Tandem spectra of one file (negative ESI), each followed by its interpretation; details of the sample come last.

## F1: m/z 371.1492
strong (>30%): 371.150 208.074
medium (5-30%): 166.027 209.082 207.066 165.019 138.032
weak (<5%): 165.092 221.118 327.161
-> The ion is C21H23O6-. Collision energy 27.5.
Peak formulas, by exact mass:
371.150 precursor
221.118 C13H17O3- loss of C8H6O3
209.082 C11H13O4- loss of C10H10O2
208.074 C11H12O4-•
207.066 C11H11O4- loss of C10H12O2
166.027 C8H6O4-•
165.092 C10H13O2-
165.019 C8H5O4-

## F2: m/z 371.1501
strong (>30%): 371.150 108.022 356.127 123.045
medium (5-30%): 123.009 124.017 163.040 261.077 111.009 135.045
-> The ion is C21H23O6-. Collision energy 27.5.
Peak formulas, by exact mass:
371.150 precursor
356.127 C20H20O6-•
261.077 C14H13O5- loss of C7H10O
163.040 C9H7O3-
135.045 C8H7O2-
124.017 C6H4O3-•
123.045 C7H7O2-
111.009 C5H3O3-
108.022 C6H4O2-•

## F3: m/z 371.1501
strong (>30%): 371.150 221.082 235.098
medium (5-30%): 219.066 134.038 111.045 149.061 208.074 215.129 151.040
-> The ion is C21H23O6-. Collision energy 27.5.
Peak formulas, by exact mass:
371.150 precursor
235.098 C13H15O4- loss of C8H8O2
221.082 C12H13O4- loss of C9H10O2
219.066 C12H11O4- loss of C9H12O2
208.074 C11H12O4-•
151.040 C8H7O3-
149.061 C9H9O2-
134.038 C8H6O2-•
111.045 C6H7O2-

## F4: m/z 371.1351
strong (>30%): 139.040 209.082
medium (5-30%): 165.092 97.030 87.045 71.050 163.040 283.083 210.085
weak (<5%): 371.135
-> Likely formula C17H24O9 ([M-H]-, ion C17H23O9-). Collision energy 27.5.
Peak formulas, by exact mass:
371.135 precursor
283.083 C13H15O7- loss of C4H8O2
209.082 C11H13O4- loss of C6H10O5
165.092 C10H13O2-
163.040 C9H7O3-
139.040 C7H7O3-
97.030 C5H5O2-
87.045 C4H7O2-
71.050 C4H7O-

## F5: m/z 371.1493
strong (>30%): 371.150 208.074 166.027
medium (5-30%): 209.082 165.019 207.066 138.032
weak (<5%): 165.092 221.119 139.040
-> The ion is C21H23O6-. Collision energy 27.5.
Peak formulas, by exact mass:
371.150 precursor
221.119 C13H17O3- loss of C8H6O3
209.082 C11H13O4- loss of C10H10O2
208.074 C11H12O4-•
207.066 C11H11O4- loss of C10H12O2
166.027 C8H6O4-•
165.092 C10H13O2-
165.019 C8H5O4-

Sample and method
Species named by the depositors: Callistemon rigidus
Instrument: Q Exactive
Dataset: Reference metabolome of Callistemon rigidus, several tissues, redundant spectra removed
